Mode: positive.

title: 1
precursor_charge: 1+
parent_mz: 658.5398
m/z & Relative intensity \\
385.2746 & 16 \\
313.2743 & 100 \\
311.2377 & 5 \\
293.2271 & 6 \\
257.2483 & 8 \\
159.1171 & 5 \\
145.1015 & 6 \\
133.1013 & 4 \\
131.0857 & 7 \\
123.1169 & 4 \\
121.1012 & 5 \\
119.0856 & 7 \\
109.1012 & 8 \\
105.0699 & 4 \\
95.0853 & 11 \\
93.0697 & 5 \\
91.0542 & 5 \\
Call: [M+NH4]+ of DG 16:0_22:6, C41H68O5; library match, given at the level the spectrum supports. Chain lengths come from the fragments; sn-positions and double-bond positions are open. Belongs to diacylglycerol. It comes off at 1316 s.

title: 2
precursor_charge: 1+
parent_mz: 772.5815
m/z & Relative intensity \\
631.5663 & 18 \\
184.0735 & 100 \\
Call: The ion is C43H83NO8P+. Likely class: Glycerophospholipids. (p = 1.00). It comes off at 1371 s.

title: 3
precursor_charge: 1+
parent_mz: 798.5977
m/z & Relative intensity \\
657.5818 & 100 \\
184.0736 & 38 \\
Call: The ion is C45H85NO8P+. Likely class: Glycerophospholipids. (p = 0.99). It comes off at 1387 s.

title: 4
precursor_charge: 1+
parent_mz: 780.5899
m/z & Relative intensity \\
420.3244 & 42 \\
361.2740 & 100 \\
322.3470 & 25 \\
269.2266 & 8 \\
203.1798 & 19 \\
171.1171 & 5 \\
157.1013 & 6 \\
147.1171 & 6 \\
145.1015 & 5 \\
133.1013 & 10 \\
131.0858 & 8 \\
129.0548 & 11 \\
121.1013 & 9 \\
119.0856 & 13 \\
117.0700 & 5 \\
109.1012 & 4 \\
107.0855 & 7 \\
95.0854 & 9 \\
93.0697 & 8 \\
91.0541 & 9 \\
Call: The ion is C45H83NO7P+. Likely class: Glycerophospholipids. (p = 1.00). It comes off at 1394 s.

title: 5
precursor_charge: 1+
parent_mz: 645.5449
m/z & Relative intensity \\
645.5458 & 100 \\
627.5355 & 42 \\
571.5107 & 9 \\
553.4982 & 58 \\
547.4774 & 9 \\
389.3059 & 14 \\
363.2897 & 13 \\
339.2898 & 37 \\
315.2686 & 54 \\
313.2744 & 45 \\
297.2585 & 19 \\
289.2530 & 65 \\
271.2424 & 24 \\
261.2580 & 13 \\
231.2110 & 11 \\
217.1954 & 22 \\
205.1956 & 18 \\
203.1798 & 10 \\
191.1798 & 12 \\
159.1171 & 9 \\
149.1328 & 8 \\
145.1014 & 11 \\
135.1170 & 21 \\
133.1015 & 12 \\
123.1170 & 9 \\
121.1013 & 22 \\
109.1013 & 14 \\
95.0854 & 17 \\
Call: C41H73O5+; most likely C41H72O5 as [M+H]+. No structure assigned. Likely class: Glycerolipids. (p = 0.91). It comes off at 1396 s.

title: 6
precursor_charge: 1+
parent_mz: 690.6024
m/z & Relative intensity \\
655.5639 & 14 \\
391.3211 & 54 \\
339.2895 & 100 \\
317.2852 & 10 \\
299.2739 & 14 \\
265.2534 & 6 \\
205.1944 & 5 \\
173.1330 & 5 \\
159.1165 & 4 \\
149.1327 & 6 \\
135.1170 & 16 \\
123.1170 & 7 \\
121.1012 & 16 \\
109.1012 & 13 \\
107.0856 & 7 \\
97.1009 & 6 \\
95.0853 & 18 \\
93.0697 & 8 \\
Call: Lipid: DG 18:1_22:3 (C43H76O5, [M+NH4]+). It comes off at 1440 s.

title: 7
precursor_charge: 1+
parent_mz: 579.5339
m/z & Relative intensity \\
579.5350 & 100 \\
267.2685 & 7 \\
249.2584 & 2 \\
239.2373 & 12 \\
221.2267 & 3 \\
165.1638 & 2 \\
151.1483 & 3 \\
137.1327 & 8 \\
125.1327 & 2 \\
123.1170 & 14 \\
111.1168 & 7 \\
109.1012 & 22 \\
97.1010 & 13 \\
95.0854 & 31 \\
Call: The ion is C37H71O4+. Likely class: Glycerolipids. (p = 1.00). It comes off at 1458 s.

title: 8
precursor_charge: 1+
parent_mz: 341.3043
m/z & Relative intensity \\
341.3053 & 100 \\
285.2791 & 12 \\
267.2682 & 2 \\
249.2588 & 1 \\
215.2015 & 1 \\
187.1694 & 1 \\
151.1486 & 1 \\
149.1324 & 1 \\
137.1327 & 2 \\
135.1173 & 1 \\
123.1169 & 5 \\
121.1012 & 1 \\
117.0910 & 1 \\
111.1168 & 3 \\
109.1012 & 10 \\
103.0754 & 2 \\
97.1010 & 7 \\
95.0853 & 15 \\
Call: The ion is C21H41O3+. Likely class: Glycerolipids. (p = 1.00). It comes off at 1463 s.

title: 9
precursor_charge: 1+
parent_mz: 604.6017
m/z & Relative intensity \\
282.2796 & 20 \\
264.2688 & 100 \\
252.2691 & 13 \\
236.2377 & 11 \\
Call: ceramide; Cer 18:1;O2/22:0; C40H79NO3; [M+H-H2O]+. It comes off at 1479 s.

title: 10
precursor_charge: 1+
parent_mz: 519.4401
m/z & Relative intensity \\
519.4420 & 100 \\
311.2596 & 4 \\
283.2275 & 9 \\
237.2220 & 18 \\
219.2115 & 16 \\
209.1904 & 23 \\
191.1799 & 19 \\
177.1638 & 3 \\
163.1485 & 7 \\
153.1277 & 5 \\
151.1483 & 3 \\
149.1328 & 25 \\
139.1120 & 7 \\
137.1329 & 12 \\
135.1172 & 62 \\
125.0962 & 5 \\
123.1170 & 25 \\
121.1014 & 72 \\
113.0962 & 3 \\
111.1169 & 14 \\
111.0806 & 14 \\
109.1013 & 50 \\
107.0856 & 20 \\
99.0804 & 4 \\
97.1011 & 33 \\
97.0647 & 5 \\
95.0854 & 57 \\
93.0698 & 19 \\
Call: The ion is C33H59O4+. Likely class: Glycerolipids. (p = 0.96). It comes off at 1572 s.

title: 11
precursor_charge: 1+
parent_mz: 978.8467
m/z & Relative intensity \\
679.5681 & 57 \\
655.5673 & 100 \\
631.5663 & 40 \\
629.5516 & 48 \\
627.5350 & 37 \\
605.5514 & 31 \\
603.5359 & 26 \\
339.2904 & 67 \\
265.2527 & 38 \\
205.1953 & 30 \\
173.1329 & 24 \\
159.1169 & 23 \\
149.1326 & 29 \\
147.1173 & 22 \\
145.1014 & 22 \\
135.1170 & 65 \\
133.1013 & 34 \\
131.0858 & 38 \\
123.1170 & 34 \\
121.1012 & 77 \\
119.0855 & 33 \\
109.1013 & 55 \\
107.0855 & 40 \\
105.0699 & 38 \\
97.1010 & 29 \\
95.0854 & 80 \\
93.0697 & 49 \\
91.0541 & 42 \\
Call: Level 3: TG 60:7 | C63H108O6 | [M+NH4]+. It comes off at 1696 s.

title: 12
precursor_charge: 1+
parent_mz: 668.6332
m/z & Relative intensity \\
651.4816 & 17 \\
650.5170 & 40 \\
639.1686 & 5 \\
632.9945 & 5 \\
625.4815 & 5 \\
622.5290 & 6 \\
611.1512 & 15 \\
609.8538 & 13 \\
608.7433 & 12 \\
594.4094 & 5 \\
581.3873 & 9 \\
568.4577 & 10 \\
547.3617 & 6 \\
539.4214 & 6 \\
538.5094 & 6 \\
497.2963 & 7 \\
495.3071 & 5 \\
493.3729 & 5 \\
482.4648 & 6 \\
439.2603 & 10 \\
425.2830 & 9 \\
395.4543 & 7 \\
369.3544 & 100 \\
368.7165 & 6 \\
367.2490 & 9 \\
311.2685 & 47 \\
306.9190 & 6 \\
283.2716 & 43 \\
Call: [M+NH4]+ of CE 18:1, C45H78O2 (rule-based lipid annotation). It comes off at 1764 s.

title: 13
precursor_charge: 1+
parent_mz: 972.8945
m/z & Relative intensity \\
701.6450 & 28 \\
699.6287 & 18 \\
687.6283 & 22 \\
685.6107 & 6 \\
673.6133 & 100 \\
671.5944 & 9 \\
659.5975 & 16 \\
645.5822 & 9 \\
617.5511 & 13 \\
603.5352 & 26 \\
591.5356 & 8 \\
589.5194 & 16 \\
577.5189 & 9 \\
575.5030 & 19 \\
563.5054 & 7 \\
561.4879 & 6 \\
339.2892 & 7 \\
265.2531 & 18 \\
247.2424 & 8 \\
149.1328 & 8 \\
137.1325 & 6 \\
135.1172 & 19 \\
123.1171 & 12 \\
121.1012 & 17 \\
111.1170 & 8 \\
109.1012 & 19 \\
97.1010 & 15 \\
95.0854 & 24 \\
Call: triacylglycerol; TG 59:3; C62H114O6; [M+NH4]+. Only the total of carbons and double bonds is known. It comes off at 1793 s.

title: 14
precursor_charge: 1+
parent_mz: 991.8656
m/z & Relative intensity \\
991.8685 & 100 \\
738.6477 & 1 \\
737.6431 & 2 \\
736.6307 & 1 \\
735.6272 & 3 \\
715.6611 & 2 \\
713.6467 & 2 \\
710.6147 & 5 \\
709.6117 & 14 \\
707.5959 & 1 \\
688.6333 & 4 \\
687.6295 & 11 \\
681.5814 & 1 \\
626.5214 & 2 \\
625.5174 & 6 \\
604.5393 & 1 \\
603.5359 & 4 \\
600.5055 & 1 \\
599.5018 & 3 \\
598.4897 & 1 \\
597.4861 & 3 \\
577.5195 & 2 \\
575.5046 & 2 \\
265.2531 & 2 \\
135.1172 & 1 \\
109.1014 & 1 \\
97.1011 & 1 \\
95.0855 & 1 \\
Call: Best ion formula, uncertain: C63H116NaO6+. It comes off at 1814 s.

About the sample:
Source: Homo sapiens
MS platform: LTQ Orbitrap Velos
Extract: chloroform/methanol lipid phase (MPLEx)
Material: hepatocarcinoma cell line cells
Treatment: Ebola virus infection
Method: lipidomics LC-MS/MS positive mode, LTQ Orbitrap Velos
Time: 48 h
Study: Hepatocarcinoma cell line Lipidome response to Ebola (GNPS)
Tags: omics, lipidomics, Ebola
Accession: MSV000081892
